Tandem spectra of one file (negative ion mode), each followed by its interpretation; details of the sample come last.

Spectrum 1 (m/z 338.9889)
96.9693 999 H2O4P-
78.9587 430 O3P-
241.0120 102 C6H10O8P-
338.9884 62 precursor
146.9383 59
102.9484 48
158.9254 41
138.9799 32
84.9694 26
117.8785 22
93.8688 22
182.7925 21
89.8785 21
151.8597 21
Assignment: Likely formula C6H14O12P2 ([M-H]-, ion C6H13O12P2-). Estimated probability 0.98. Retention time: 0.3 min. Collision energy 35.
Ranked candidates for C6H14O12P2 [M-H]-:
  Fosfructose, O=P(O)(O)OCC1OC(O)(COP(=O)(O)O)C(O)C1O: 30%
  1,6-di-O-phosphono-fructose, O=C(COP(=O)(O)O)C(O)C(O)C(O)COP(=O)(O)O: 14%
  Fructose 2,6-bisphosphate, O=P(O)(O)OCC1OC(CO)(OP(=O)(O)O)C(O)C1O: 13%
  other: 43%

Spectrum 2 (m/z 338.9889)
96.9693 999 H2O4P-
78.9588 368 O3P-
338.9877 79 precursor
241.0119 68 C6H10O8P-
158.9251 43
138.9800 32
176.9359 26
186.8284 24
118.9960 24
150.9798 24
145.0983 23
Assignment: Likely formula C6H14O12P2 ([M-H]-, ion C6H13O12P2-). Likely class: Organooxygen compounds. Estimated probability 0.99. Retention time: 0.4 min. Collision energy 35.
Ranked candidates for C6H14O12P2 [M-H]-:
  Fosfructose, O=P(O)(O)OCC1OC(O)(COP(=O)(O)O)C(O)C1O: 30%
  1,6-di-O-phosphono-fructose, O=C(COP(=O)(O)O)C(O)C(O)C(O)COP(=O)(O)O: 14%
  Fructose 2,6-bisphosphate, O=P(O)(O)OCC1OC(CO)(OP(=O)(O)O)C(O)C1O: 13%
  other: 43%

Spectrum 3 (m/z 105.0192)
105.0191 999 precursor
75.0085 753 C2H3O3-
59.0136 323 C2H3O2-
72.9928 123 C2HO3-
Assignment: Ion formula C3H5O4-; adduct and structure open. Estimated probability 1.00. Retention time: 0.5 min. Collision energy 35.

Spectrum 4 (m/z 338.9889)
96.9693 999 H2O4P-
78.9587 417 O3P-
338.9882 77 precursor
158.9251 64
241.0113 63 C6H10O8P-
176.9362 33
97.1085 29
230.9116 29
300.8174 28
298.9366 27
320.3225 26
Assignment: Likely formula C6H14O12P2 ([M-H]-, ion C6H13O12P2-). Likely class: Organooxygen compounds. Estimated probability 0.99. Retention time: 0.5 min. Collision energy 35.
Ranked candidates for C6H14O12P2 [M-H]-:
  Fosfructose, O=P(O)(O)OCC1OC(O)(COP(=O)(O)O)C(O)C1O: 30%
  1,6-di-O-phosphono-fructose, O=C(COP(=O)(O)O)C(O)C(O)C(O)COP(=O)(O)O: 14%
  Fructose 2,6-bisphosphate, O=P(O)(O)OCC1OC(CO)(OP(=O)(O)O)C(O)C1O: 13%
  other: 43%

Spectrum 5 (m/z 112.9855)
68.9954 999 CF3-
69.0343 128
85.0292 99
73.9704 55
Assignment: Likely formula C2HF3O2 ([M-H]-, ion C2F3O2-). Estimated probability 0.96. Retention time: 0.7 min. Collision energy 35.
Ranked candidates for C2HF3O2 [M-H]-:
  Trifluoroacetic acid, O=C(O)C(F)(F)F: 54%
  other: 46%

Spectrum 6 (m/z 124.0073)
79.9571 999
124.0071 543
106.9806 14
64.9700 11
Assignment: [M-H]- of C2H7NO3S: Taurine, NCCS(=O)(=O)O. Likely class: Organic sulfonic acids and derivatives. Estimated probability 0.97. Retention time: 0.7 min. Collision energy 35.
Ranked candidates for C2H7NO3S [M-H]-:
  Taurine, NCCS(=O)(=O)O: 97%
  other: 3%

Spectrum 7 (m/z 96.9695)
78.9588 999 O3P-
96.9693 82 precursor
79.9570 26
Assignment: Ion formula H2O4P-; adduct and structure open. May be an in-source fragment. Estimated probability 0.97. Retention time: 0.7 min. Collision energy 35.

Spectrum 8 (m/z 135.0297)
75.0085 999 C2H3O3-
78.9588 291
135.0296 275 precursor
96.9693 271
59.0136 140 C2H3O2-
89.0241 121 C3H5O3-
71.0135 70 C3H3O2-
99.9255 64
72.9928 44 C2HO3-
117.0191 17
87.0086 10
Assignment: Tentative composition C4H7O5-. Estimated probability 0.55. Retention time: 0.8 min. Collision energy 35.

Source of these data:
Organism or sample type: Homo sapiens
Instrument: Thermo Fusion Tribrid Orbitrap
Treatment: before FMT-AID
Clinical group: ulcerative colitis
Material: colon biopsy
This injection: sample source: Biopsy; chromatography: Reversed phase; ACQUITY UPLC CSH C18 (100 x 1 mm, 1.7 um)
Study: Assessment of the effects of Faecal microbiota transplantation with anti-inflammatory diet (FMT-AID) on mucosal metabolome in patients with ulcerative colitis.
